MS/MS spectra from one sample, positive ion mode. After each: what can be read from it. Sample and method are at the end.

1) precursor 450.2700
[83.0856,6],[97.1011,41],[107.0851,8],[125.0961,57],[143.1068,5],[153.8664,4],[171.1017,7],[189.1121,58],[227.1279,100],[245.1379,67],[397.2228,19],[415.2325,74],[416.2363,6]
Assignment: Best ion formula, uncertain: C21H40NO9+. Observed at 4.6 min.
Peak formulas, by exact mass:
83.0856 C6H11+
97.1011 C7H13+
107.0851 C8H11+
125.0961 C8H13O+
143.1068 C8H15O2+
171.1017 C9H15O3+
189.1121 C9H17O4+
227.1279 C12H19O4+
245.1379 C12H21O5+
397.2228 C21H33O7+ (2 H2O + NH3 lost)
415.2325 C21H35O8+ (H2O + NH3 lost)

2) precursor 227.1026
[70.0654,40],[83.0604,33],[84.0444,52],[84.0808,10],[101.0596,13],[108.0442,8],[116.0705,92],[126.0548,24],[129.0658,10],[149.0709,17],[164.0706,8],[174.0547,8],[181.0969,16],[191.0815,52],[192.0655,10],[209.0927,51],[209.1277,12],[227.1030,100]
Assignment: Ion formula C10H15N2O4+; adduct and structure open. Observed at 0.4 min.
Peak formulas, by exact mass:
70.0654 C4H8N+
83.0604 C4H7N2+
84.0444 C4H6NO+
84.0808 C5H10N+
101.0596 C5H9O2+
108.0442 C6H6NO+
116.0705 C5H10NO2+
126.0548 C6H8NO2+
129.0658 C5H9N2O2+ (C5H6O2 lost)
149.0709 C8H9N2O+ (C2H6O3 lost)
164.0706 C9H10NO2+ (CH5NO2 lost)
174.0547 C10H8NO2+ (2 H2O + NH3 lost)
181.0969 C9H13N2O2+ (CH2O2 lost)
191.0815 C10H11N2O2+ (2 H2O lost)
192.0655 C10H10NO3+ (H2O + NH3 lost)
209.0927 C10H13N2O3+ (H2O lost)
227.1030 C10H15N2O4+ precursor

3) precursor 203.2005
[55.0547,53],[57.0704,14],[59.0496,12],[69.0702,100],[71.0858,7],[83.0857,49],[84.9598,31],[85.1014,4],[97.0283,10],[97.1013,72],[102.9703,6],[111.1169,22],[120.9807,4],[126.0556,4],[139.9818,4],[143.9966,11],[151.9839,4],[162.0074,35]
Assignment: Ion C12H27O2+, likely [M+H]+ of C12H26O2; structure open. Observed at 4.8 min.
Peak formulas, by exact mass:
55.0547 C4H7+
57.0704 C4H9+
59.0496 C3H7O+
69.0702 C5H9+
71.0858 C5H11+
83.0857 C6H11+
97.1013 C7H13+
111.1169 C8H15+ (C4H12O2 lost)

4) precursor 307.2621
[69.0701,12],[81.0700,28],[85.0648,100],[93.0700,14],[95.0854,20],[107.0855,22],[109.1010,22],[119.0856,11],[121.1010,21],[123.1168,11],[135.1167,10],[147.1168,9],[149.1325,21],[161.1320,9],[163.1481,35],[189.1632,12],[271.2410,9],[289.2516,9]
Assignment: Ion formula C20H35O2+; adduct and structure open. Observed at 5.3 min.
Peak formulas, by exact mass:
69.0701 C5H9+
81.0700 C6H9+
85.0648 C5H9O+
93.0700 C7H9+
95.0854 C7H11+
107.0855 C8H11+
109.1010 C8H13+
119.0856 C9H11+
121.1010 C9H13+
123.1168 C9H15+
135.1167 C10H15+
147.1168 C11H15+
149.1325 C11H17+
161.1320 C12H17+
163.1481 C12H19+
189.1632 C14H21+
271.2410 C20H31+ (2 H2O lost)
289.2516 C20H33O+ (H2O lost)

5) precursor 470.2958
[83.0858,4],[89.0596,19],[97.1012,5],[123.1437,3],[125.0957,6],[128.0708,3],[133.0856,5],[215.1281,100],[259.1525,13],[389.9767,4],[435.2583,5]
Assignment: Ion C21H44NO10+, likely [M+NH4]+ of C21H40O10; structure open. Observed at 3.9 min.
Peak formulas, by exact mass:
89.0596 C4H9O2+
97.1012 C7H13+
125.0957 C8H13O+
133.0856 C6H13O3+
215.1281 C11H19O4+
435.2583 C21H39O9+ (H2O + NH3 lost)
Candidates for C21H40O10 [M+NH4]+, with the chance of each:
O=C(O)CCCCCCCC(=O)OCCOCCOCCOCCOCCOCCO (in silico) 0.21
something else 0.79

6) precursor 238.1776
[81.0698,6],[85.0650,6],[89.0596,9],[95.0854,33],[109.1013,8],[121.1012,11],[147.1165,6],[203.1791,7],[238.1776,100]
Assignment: Ion formula C12H25NNaO2+; adduct and structure open. This ion alone may not settle the call. Observed at 4.1 min.
Peak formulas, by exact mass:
81.0698 C6H9+
85.0650 C5H9O+
95.0854 C7H11+
109.1013 C8H13+
121.1012 C9H13+
147.1165 C11H15+ (CH10NNaO2 lost)
238.1776 C12H25NNaO2+ precursor

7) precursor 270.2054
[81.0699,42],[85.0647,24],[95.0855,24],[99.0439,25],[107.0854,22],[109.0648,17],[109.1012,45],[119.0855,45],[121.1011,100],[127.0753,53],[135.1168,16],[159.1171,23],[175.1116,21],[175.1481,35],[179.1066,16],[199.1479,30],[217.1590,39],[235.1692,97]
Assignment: Ion C15H28NO3+, likely [M+NH4]+ of C15H24O3; structure open. Observed at 5.0 min.
Peak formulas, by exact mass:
81.0699 C6H9+
85.0647 C5H9O+
95.0855 C7H11+
99.0439 C5H7O2+
107.0854 C8H11+
109.0648 C7H9O+
109.1012 C8H13+
119.0855 C9H11+
121.1011 C9H13+
127.0753 C7H11O2+
135.1168 C10H15+
159.1171 C12H15+
175.1116 C12H15O+ (C3H13NO2 lost)
175.1481 C13H19+ (C2H9NO3 lost)
199.1479 C15H19+ (H9NO3 lost)
217.1590 C15H21O+ (2 H2O + NH3 lost)
235.1692 C15H23O2+ (H2O + NH3 lost)

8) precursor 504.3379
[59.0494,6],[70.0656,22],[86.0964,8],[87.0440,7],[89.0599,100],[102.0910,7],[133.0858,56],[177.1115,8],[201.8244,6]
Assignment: Ion formula C22H50NO11+; adduct and structure open. Class: Organooxygen compounds. Observed at 3.1 min.
Peak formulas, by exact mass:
59.0494 C3H7O+
87.0440 C4H7O2+
89.0599 C4H9O2+
133.0858 C6H13O3+
177.1115 C8H17O4+

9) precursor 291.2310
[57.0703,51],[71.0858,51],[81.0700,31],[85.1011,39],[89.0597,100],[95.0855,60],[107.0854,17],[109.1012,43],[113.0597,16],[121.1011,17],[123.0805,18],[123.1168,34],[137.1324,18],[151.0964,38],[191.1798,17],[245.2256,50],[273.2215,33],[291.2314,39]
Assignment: Ion formula C19H31O2+; adduct and structure open. Observed at 6.1 min.
Peak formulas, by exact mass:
57.0703 C4H9+
71.0858 C5H11+
81.0700 C6H9+
85.1011 C6H13+
95.0855 C7H11+
107.0854 C8H11+
109.1012 C8H13+
113.0597 C6H9O2+
121.1011 C9H13+
123.0805 C8H11O+
123.1168 C9H15+
137.1324 C10H17+
191.1798 C14H23+
245.2256 C18H29+ (CH2O2 lost)
273.2215 C19H29O+ (H2O lost)
291.2314 C19H31O2+ precursor

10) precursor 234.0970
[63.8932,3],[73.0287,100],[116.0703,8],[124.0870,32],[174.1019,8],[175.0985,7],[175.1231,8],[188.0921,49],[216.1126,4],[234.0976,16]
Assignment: Ion formula C9H16NO6+; adduct and structure open. Class: Carboxylic acids and derivatives. Observed at 11.7 min.
Peak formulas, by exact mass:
73.0287 C3H5O2+
116.0703 C5H10NO2+
188.0921 C8H14NO4+ (CH2O2 lost)
234.0976 C9H16NO6+ precursor
Candidates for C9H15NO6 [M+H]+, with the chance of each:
2-[bis(2-formyloxyethyl)amino]ethyl formate, O=COCCN(CCOC=O)CCOC=O 0.42
3-[bis(2-formyloxyethyl)amino]propanoic acid, O=COCCN(CCOC=O)CCC(=O)O 0.05
3-[bis(2-carboxyethyl)amino]propanoic acid, O=C(O)CCN(CCC(=O)O)CCC(=O)O 0.04
something else 0.49

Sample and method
Organism or sample type: Homo sapiens
Acquired on: Q Exactive
Preparation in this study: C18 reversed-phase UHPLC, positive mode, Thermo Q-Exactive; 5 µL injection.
Time: 12:00
Method: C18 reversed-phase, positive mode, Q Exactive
Dataset: SEED - - part 1 Jan 2018
